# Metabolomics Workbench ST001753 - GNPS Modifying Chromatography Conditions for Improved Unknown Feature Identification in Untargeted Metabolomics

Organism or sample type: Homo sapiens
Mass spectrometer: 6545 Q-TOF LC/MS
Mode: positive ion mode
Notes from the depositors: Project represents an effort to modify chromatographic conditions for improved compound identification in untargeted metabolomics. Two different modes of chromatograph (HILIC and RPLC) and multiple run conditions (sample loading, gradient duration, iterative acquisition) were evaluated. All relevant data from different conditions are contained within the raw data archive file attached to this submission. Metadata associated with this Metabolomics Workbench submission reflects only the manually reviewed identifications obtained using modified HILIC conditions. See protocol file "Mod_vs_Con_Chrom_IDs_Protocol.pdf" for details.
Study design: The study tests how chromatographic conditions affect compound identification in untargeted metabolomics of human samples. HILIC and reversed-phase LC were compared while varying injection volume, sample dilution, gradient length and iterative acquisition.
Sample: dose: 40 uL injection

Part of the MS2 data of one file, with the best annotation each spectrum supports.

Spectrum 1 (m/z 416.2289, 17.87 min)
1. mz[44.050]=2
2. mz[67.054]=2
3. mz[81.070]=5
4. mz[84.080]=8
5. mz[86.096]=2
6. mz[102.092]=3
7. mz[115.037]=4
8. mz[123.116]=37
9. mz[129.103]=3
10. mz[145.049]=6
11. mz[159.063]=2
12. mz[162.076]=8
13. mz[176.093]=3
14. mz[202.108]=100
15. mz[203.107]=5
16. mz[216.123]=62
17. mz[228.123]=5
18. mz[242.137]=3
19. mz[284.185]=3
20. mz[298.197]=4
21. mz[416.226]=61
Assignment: C20H34NO8+; most likely C20H33NO8 as [M+H]+. No structure assigned. Confidence 0.93.
Fragment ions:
  81.070: C6H9+
  84.080: C5H10N+
  123.116: C9H15+
  145.049: C6H9O4+
  162.076: C6H12NO4+
  202.108: C9H16NO4+
  203.107: C13H15O2+
  216.123: C10H18NO4+
  228.123: C11H18NO4+
  416.226: C20H34NO8+ (precursor)

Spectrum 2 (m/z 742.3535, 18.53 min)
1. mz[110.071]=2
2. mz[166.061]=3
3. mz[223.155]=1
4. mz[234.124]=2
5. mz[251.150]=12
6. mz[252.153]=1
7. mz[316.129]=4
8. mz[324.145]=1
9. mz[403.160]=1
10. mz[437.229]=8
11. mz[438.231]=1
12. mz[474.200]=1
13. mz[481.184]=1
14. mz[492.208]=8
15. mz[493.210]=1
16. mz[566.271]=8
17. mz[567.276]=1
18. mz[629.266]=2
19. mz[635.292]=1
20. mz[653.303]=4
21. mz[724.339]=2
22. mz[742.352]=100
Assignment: C34H48N9O10+; most likely C34H47N9O10 as [M+H]+. No structure assigned. Class: Polypeptides. Confidence 0.97.
Fragment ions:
  110.071: C5H8N3+
  166.061: C7H8N3O2+
  223.155: C11H19N4O+
  234.124: C12H16N3O2+
  316.129: C16H18N3O4+
  629.266: C28H37N8O9+
  635.292: C31H39N8O7+
  653.303: C31H41N8O8+
  724.339: C34H46N9O9+
  742.352: C34H48N9O10+ (precursor)

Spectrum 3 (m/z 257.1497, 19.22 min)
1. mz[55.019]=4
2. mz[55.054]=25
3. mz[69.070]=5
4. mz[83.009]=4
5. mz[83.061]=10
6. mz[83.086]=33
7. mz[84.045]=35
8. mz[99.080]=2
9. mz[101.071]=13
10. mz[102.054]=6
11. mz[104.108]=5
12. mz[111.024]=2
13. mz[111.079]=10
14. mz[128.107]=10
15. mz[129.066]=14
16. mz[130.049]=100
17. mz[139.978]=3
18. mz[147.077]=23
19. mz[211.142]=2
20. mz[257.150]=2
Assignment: C12H21N2O4+; most likely C12H20N2O4 as [M+H]+. No structure assigned. Class: Carboxylic acids and derivatives. Confidence 0.73.
Structure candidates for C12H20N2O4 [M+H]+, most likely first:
  N(2)-[(2E)-3-methylhex-2-enoyl]-glutamine, CCCC(C)=CC(=O)NC(CCC(N)=O)C(=O)O, p=0.17
  5-amino-2-(hept-2-enoylamino)-5-oxopentanoic acid, CCCCC=CC(=O)NC(CCC(N)=O)C(=O)O (in silico), p=0.06
  something else, p=0.77
Fragment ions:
  55.054: C4H7+
  69.070: C5H9+
  83.061: C4H7N2+
  83.086: C6H11+
  84.045: C4H6NO+
  101.071: C4H9N2O+
  102.054: C4H8NO2+
  104.108: C5H14NO+
  128.107: C7H14NO+
  129.066: C5H9N2O2+
  130.049: C5H8NO3+
  147.077: C5H11N2O3+
  257.150: C12H21N2O4+ (precursor)

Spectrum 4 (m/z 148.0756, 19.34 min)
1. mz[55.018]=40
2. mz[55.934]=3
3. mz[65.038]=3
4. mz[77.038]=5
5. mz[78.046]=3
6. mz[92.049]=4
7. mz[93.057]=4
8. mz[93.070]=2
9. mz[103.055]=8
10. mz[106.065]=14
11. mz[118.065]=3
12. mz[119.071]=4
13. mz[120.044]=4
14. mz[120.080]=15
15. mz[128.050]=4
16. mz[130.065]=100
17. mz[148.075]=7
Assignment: C9H10NO+; most likely C9H9NO as [M+H]+. No structure assigned. Confidence 0.73.
Fragment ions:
  55.018: C3H3O+
  77.038: C6H5+
  92.049: C6H6N+
  103.055: C8H7+
  106.065: C7H8N+
  120.080: C8H10N+
  130.065: C9H8N+
  148.075: C9H10NO+ (precursor)

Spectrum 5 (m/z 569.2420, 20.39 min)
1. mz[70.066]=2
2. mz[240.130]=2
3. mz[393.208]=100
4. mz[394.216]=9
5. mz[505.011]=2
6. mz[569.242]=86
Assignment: C22H42NaO15+; most likely C22H42O15 as [M+Na]+. No structure assigned. Class: Organooxygen compounds. Another ion of the same compound would help confirm this. Confidence 0.92.
Fragment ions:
  393.208: C16H34NaO9+
  569.242: C22H42NaO15+ (precursor)

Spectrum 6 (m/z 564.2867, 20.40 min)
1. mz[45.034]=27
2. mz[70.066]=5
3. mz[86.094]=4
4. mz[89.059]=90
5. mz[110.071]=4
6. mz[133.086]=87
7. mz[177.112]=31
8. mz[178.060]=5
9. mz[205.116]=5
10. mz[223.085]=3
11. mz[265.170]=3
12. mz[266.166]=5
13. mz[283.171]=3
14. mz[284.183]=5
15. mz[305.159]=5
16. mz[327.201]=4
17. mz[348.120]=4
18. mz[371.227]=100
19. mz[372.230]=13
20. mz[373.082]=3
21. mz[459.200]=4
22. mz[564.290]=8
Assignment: C22H46NO15+; most likely C22H42O15 as [M+NH4]+. No structure assigned. Confidence 0.96.
Structure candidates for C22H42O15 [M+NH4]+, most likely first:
  O=C(O)C1OC(OCCOCCOCCOCCOCCOCCOCCOCCO)C(O)C(O)C1O (in silico), p=0.16
  something else, p=0.84
Fragment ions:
  45.034: C2H5O+
  89.059: C4H9O2+
  133.086: C6H13O3+
  177.112: C8H17O4+
  305.159: C14H25O7+
  371.227: C16H35O9+
  564.290: C22H46NO15+ (precursor)

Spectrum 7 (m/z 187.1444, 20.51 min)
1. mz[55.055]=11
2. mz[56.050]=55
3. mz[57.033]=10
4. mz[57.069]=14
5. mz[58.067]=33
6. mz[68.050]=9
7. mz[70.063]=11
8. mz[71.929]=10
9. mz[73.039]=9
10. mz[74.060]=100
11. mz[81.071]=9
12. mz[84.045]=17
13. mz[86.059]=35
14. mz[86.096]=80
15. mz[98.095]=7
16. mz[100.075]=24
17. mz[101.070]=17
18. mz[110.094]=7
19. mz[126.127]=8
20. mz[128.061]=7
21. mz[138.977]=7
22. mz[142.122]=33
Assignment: Ion formula C9H19N2O2+; adduct and structure open. Confidence 0.99.
Fragment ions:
  55.055: C4H7+
  56.050: C3H6N+
  57.033: C3H5O+
  57.069: C4H9+
  68.050: C4H6N+
  73.039: C2H5N2O+
  74.060: C3H8NO+
  84.045: C4H6NO+
  86.059: C4H8NO+
  86.096: C5H12N+
  100.075: C5H10NO+
  101.070: C4H9N2O+
  126.127: C8H16N+
  142.122: C8H16NO+

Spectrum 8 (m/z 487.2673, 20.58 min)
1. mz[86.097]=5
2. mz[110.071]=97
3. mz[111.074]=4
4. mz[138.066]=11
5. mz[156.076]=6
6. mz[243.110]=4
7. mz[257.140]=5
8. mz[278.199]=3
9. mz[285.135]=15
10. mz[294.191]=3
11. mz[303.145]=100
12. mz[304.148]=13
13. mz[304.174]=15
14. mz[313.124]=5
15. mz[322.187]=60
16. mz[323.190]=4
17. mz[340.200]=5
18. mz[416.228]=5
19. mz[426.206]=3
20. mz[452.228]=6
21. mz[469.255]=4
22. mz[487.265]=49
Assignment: C24H35N6O5+; most likely C24H34N6O5 as [M+H]+. No structure assigned. Confidence 0.99.
Structure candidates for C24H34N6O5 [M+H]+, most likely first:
  CC(C)CC(NC(=O)C(C)N)C(=O)NC(Cc1cnc[nH]1)C(=O)NC(Cc1ccccc1)C(=O)O (in silico), p=0.15
  CCC(C)C(NC(=O)C(C)N)C(=O)NC(Cc1cnc[nH]1)C(=O)NC(Cc1ccccc1)C(=O)O (in silico), p=0.06
  something else, p=0.79
Fragment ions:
  86.097: C5H12N+
  110.071: C5H8N3+
  138.066: C6H8N3O+
  156.076: C6H10N3O2+
  257.140: C14H17N4O+
  285.135: C15H17N4O2+
  303.145: C15H19N4O3+
  313.124: C11H17N6O5+
  322.187: C15H24N5O3+
  340.200: C20H26N3O2+
  416.228: C21H30N5O4+
  452.228: C24H30N5O4+
  487.265: C24H35N6O5+ (precursor)

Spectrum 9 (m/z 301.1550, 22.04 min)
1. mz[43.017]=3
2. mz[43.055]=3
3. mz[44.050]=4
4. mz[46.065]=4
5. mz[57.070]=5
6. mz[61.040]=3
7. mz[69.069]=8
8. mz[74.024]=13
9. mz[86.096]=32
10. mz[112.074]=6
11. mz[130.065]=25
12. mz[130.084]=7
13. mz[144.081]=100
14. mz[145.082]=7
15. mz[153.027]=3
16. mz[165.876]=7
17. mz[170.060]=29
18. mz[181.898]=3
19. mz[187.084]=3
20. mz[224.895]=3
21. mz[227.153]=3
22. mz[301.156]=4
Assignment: Ion formula C17H21N2O3+; adduct and structure open. Confidence 0.99.
Fragment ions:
  57.070: C4H9+
  69.069: C5H9+
  74.024: C2H4NO2+
  86.096: C5H12N+
  130.065: C9H8N+
  144.081: C10H10N+
  170.060: C11H8NO+
  301.156: C17H21N2O3+ (precursor)

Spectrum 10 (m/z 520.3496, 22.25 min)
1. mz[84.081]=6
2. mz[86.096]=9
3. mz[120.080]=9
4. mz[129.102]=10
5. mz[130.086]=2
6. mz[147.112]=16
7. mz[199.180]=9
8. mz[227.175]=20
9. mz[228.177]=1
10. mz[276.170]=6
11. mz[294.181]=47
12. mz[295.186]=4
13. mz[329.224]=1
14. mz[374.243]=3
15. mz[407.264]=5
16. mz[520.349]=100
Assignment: C27H46N5O5+; most likely C27H45N5O5 as [M+H]+. No structure assigned. Class: Polypeptides. Confidence 1.00.
Structure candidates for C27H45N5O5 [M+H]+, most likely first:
  CCCCC(N)C(=O)NC(CC(C)C)C(=O)NC(Cc1ccccc1)C(=O)NC(CCCCN)C(=O)O, p=0.05
  CCC(C)C(N)C(=O)NC(CC(C)C)C(=O)NC(Cc1ccccc1)C(=O)NC(CCCCN)C(=O)O (in silico), p=0.05
  CCC(C)C(N)C(=O)NC(C(=O)NC(Cc1ccccc1)C(=O)NC(CCCCN)C(=O)O)C(C)CC (in silico), p=0.03
  CC(C)CC(N)C(=O)NC(CC(C)C)C(=O)NC(Cc1ccccc1)C(=O)NC(CCCCN)C(=O)O (in silico), p=0.03
  CCC(C)C(NC(=O)C(N)CC(C)C)C(=O)NC(Cc1ccccc1)C(=O)NC(CCCCN)C(=O)O (in silico), p=0.03
  something else, p=0.81
Fragment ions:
  84.081: C5H10N+
  86.096: C5H12N+
  120.080: C8H10N+
  129.102: C6H13N2O+
  130.086: C6H12NO2+
  147.112: C6H15N2O2+
  199.180: C11H23N2O+
  227.175: C12H23N2O2+
  276.170: C15H22N3O2+
  294.181: C15H24N3O3+
  374.243: C21H32N3O3+
  407.264: C21H35N4O4+
  520.349: C27H46N5O5+ (precursor)

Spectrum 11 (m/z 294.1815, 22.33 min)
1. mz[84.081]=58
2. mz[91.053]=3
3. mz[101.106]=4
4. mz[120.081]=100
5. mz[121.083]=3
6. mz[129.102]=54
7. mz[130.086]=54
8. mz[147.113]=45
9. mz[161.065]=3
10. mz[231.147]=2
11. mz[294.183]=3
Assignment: Ion formula C15H24N3O3+; adduct and structure open. Class: Carboxylic acids and derivatives. Confidence 1.00.
Fragment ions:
  84.081: C5H10N+
  120.081: C8H10N+
  129.102: C6H13N2O+
  130.086: C6H12NO2+
  147.113: C6H15N2O2+
  294.183: C15H24N3O3+ (precursor)

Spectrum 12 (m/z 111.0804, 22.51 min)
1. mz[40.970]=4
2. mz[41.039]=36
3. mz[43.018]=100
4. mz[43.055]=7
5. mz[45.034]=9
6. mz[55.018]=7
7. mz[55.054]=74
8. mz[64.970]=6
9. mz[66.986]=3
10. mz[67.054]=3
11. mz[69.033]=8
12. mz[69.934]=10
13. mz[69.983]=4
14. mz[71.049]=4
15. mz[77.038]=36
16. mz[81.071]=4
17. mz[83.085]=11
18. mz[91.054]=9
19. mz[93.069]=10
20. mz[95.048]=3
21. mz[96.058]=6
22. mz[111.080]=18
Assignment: C7H11O+; most likely C7H10O as [M+H]+. No structure assigned. Confidence 0.93.
Fragment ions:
  41.039: C3H5+
  43.018: C2H3O+
  43.055: C3H7+
  45.034: C2H5O+
  55.018: C3H3O+
  55.054: C4H7+
  69.033: C4H5O+
  77.038: C6H5+
  83.085: C6H11+
  111.080: C7H11O+ (precursor)

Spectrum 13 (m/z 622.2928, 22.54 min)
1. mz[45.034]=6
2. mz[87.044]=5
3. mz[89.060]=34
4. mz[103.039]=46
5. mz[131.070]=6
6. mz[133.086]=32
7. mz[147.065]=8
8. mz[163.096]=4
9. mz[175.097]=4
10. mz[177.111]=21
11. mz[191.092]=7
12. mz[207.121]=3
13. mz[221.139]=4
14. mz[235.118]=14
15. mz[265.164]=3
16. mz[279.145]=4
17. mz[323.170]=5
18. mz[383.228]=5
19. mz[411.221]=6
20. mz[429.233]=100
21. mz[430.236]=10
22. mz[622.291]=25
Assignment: C24H48NO17+; most likely C24H44O17 as [M+NH4]+. No structure assigned. Class: Organooxygen compounds. Confidence 0.93.
Structure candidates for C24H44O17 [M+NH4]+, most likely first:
  O=C(COCCOCCOCCOCCOCCOCCOCCOCCO)OC1OC(C(=O)O)C(O)C(O)C1O (in silico), p=0.14
  something else, p=0.86
Fragment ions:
  45.034: C2H5O+
  87.044: C4H7O2+
  89.060: C4H9O2+
  103.039: C4H7O3+
  131.070: C6H11O3+
  133.086: C6H13O3+
  147.065: C6H11O4+
  163.096: C7H15O4+
  177.111: C8H17O4+
  191.092: C8H15O5+
  221.139: C10H21O5+
  235.118: C10H19O6+
  323.170: C14H27O8+
  383.228: C17H35O9+
  411.221: C18H35O10+
  429.233: C18H37O11+
  622.291: C24H48NO17+ (precursor)

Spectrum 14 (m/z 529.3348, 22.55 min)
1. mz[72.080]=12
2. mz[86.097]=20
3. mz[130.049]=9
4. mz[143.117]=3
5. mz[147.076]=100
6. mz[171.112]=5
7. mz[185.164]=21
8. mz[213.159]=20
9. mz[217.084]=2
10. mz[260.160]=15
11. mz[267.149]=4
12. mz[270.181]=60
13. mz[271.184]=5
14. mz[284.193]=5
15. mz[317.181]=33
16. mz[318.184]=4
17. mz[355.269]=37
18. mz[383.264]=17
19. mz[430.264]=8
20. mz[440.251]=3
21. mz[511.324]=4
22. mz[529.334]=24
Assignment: C24H45N6O7+; most likely C24H44N6O7 as [M+H]+. No structure assigned. Confidence 0.90.
Fragment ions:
  72.080: C4H10N+
  86.097: C5H12N+
  130.049: C5H8NO3+
  147.076: C5H11N2O3+
  171.112: C8H15N2O2+
  185.164: C10H21N2O+
  213.159: C11H21N2O2+
  260.160: C11H22N3O4+
  267.149: C17H19N2O+
  270.181: C13H24N3O3+
  284.193: C9H26N5O5+
  317.181: C13H25N4O5+
  355.269: C18H35N4O3+
  383.264: C19H35N4O4+
  430.264: C19H36N5O6+
  511.324: C24H43N6O6+
  529.334: C24H45N6O7+ (precursor)

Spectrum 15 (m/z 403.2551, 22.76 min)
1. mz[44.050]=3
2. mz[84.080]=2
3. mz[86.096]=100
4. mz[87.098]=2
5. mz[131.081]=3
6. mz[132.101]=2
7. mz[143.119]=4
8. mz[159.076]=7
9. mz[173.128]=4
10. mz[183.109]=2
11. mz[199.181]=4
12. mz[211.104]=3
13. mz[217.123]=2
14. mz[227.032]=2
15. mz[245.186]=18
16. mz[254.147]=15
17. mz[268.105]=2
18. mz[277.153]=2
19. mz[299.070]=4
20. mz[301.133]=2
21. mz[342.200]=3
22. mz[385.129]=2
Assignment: C18H35N4O6+; most likely C18H34N4O6 as [M+H]+. No structure assigned. Confidence 0.94.
Fragment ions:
  86.096: C5H12N+
  159.076: C6H11N2O3+
  245.186: C12H25N2O3+

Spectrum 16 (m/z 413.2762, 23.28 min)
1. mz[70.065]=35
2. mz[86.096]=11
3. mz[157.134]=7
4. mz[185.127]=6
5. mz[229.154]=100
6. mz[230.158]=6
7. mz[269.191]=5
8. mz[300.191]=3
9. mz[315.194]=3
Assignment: C20H37N4O5+; most likely C20H36N4O5 as [M+H]+. No structure assigned. Class: Polypeptides. Confidence 0.98.
Fragment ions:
  70.065: C4H8N+
  86.096: C5H12N+
  157.134: C8H17N2O+
  185.127: C9H17N2O2+
  229.154: C11H21N2O3+

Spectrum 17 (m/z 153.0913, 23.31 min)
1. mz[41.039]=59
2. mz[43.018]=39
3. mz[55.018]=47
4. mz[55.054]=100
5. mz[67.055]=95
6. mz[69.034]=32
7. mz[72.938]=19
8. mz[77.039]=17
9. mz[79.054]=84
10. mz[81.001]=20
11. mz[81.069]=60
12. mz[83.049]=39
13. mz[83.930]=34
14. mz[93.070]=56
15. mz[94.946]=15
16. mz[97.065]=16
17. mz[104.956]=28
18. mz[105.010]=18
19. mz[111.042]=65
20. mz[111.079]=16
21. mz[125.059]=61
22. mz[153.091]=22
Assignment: Ion formula C9H13O2+; adduct and structure open. Confidence 0.99.
Fragment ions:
  41.039: C3H5+
  43.018: C2H3O+
  55.018: C3H3O+
  55.054: C4H7+
  67.055: C5H7+
  69.034: C4H5O+
  77.039: C6H5+
  79.054: C6H7+
  81.069: C6H9+
  83.049: C5H7O+
  93.070: C7H9+
  97.065: C6H9O+
  125.059: C7H9O2+
  153.091: C9H13O2+ (precursor)

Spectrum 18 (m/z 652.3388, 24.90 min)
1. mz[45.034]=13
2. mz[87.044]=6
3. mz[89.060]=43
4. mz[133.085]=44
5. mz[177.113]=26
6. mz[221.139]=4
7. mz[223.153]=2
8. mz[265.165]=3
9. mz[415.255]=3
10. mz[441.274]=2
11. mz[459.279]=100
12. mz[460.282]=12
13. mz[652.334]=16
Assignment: C26H54NO17+; most likely C26H50O17 as [M+NH4]+. No structure assigned. Confidence 0.93.
Structure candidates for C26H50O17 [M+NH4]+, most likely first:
  O=C(O)C1OC(OCCOCCOCCOCCOCCOCCOCCOCCOCCOCCO)C(O)C(O)C1O (in silico), p=0.18
  something else, p=0.82
Fragment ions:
  45.034: C2H5O+
  87.044: C4H7O2+
  89.060: C4H9O2+
  133.085: C6H13O3+
  177.113: C8H17O4+
  221.139: C10H21O5+
  459.279: C20H43O11+
  652.334: C26H54NO17+ (precursor)

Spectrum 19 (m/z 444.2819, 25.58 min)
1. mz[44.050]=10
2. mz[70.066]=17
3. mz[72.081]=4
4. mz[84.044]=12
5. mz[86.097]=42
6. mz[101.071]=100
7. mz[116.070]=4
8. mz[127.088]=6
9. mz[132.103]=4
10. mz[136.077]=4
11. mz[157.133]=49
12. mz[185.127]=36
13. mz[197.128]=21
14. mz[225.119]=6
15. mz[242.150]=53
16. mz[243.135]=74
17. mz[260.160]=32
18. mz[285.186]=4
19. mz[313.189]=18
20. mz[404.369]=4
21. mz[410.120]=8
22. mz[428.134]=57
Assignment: C20H38N5O6+; most likely C20H37N5O6 as [M+H]+. No structure assigned. Confidence 0.96.
Fragment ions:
  44.050: C2H6N+
  72.081: C4H10N+
  84.044: C4H6NO+
  86.097: C5H12N+
  101.071: C4H9N2O+
  157.133: C8H17N2O+
  197.128: C10H17N2O2+
  225.119: C6H17N4O5+
  242.150: C11H20N3O3+
  260.160: C11H22N3O4+

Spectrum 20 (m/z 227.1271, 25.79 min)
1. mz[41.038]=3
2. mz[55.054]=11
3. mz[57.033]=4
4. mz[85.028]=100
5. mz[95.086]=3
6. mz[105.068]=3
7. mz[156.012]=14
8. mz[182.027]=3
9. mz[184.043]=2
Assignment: Ion formula C12H19O4+; adduct and structure open. Confidence 0.98.
Fragment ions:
  55.054: C4H7+
  57.033: C3H5O+
  85.028: C4H5O2+

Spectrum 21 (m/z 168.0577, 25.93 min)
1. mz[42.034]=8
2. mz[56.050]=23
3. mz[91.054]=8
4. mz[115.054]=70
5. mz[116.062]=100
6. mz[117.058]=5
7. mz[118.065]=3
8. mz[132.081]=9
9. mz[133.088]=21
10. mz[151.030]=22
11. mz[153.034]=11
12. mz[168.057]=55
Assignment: Ion formula C9H11ClN+; adduct and structure open. Class: Benzene and substituted derivatives. Confidence 1.00.
Fragment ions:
  42.034: C2H4N+
  56.050: C3H6N+
  91.054: C7H7+
  116.062: C9H8+•
  132.081: C9H10N+
  151.030: C9H8Cl+
  153.034: C8H8ClN+•
  168.057: C9H11ClN+ (precursor)

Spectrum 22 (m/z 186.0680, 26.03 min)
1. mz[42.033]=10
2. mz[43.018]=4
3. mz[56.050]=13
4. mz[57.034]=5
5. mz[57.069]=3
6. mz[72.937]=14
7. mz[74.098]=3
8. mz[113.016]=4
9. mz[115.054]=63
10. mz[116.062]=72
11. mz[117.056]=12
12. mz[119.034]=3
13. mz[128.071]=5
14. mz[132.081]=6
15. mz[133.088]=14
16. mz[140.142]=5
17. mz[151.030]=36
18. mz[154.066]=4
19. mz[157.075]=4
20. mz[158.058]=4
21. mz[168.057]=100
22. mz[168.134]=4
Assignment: C9H13ClNO+; most likely C9H12ClNO as [M+H]+. No structure assigned. Confidence 0.93.
Structure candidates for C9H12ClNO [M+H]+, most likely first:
  2-amino-1-(4-chlorophenyl)propan-1-ol, CC(N)C(O)c1ccc(Cl)cc1, p=0.07
  2-amino-1-(3-chlorophenyl)propan-1-ol, CC(N)C(O)c1cccc(Cl)c1, p=0.05
  something else, p=0.88
Fragment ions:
  42.033: C2H4N+
  43.018: C2H3O+
  56.050: C3H6N+
  57.034: C3H5O+
  116.062: C9H8+•
  132.081: C9H10N+
  151.030: C9H8Cl+
  168.057: C9H11ClN+

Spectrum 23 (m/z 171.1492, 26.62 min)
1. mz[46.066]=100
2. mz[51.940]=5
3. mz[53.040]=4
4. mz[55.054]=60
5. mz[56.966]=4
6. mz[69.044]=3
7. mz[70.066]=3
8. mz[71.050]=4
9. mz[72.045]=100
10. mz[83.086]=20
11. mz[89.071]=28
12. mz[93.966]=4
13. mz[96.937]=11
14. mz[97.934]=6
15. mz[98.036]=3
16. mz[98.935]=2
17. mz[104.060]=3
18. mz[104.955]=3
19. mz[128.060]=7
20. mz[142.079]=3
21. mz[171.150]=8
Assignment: 3-Cyclohexyl-1,1-dimethylurea, CN(C)C(=O)NC1CCCCC1; C9H18N2O, [M+H]+. No standard was run. Class: Organic carbonic acids and derivatives. Confidence 0.90.
Structure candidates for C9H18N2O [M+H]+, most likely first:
  3-Cyclohexyl-1,1-dimethylurea, CN(C)C(=O)NC1CCCCC1, p=0.90
  something else, p=0.10
Fragment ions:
  46.066: C2H8N+
  55.054: C4H7+
  72.045: C3H6NO+
  83.086: C6H11+ (piece *C1CCCCC1)
  89.071: C3H9N2O+
  171.150: C9H19N2O+ (precursor)

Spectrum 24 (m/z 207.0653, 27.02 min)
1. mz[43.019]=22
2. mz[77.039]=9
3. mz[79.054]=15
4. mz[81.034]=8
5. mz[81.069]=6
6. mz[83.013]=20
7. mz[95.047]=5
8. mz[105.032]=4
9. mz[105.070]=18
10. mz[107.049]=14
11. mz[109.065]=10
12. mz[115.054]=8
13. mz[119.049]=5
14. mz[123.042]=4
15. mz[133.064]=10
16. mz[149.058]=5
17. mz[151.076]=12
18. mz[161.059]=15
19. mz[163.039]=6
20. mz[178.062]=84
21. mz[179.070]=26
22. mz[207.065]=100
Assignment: Ion formula C11H11O4+; adduct and structure open. Confidence 1.00.
Fragment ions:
  43.019: C2H3O+
  77.039: C6H5+
  79.054: C6H7+
  81.034: C5H5O+
  83.013: C4H3O2+
  105.032: C7H5O+
  105.070: C8H9+
  107.049: C7H7O+
  109.065: C7H9O+
  115.054: C9H7+
  119.049: C8H7O+
  133.064: C9H9O+
  151.076: C9H11O2+
  161.059: C10H9O2+
  163.039: C9H7O3+
  178.062: C10H10O3+•
  179.070: C10H11O3+
  207.065: C11H11O4+ (precursor)

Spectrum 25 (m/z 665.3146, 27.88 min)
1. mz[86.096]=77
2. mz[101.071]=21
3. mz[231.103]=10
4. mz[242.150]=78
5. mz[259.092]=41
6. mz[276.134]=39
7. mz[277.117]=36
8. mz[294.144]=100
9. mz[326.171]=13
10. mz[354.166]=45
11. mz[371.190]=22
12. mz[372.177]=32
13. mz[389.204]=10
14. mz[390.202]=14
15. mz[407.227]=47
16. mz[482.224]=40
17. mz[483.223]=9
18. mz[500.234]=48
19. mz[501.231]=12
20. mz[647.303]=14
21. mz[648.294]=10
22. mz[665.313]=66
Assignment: C30H45N6O11+; most likely C30H44N6O11 as [M+H]+. No structure assigned. Class: Carboxylic acids and derivatives. Confidence 0.98.
Structure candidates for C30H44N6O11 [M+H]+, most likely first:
  CC(C)CC(NC(=O)C(CCC(=O)O)NC(=O)C(N)CCC(=O)O)C(=O)NC(CCC(N)=O)C(=O)NC(Cc1ccccc1)C(=O)O (in silico), p=0.22
  something else, p=0.78
Fragment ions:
  86.096: C5H12N+
  101.071: C4H9N2O+
  242.150: C11H20N3O3+
  276.134: C14H18N3O3+
  277.117: C14H17N2O4+
  294.144: C14H20N3O4+
  326.171: C15H24N3O5+
  354.166: C16H24N3O6+
  371.190: C15H31O10+
  390.202: C20H28N3O5+
  482.224: C21H32N5O8+
  500.234: C21H34N5O9+
  647.303: C30H43N6O10+
  665.313: C30H45N6O11+ (precursor)
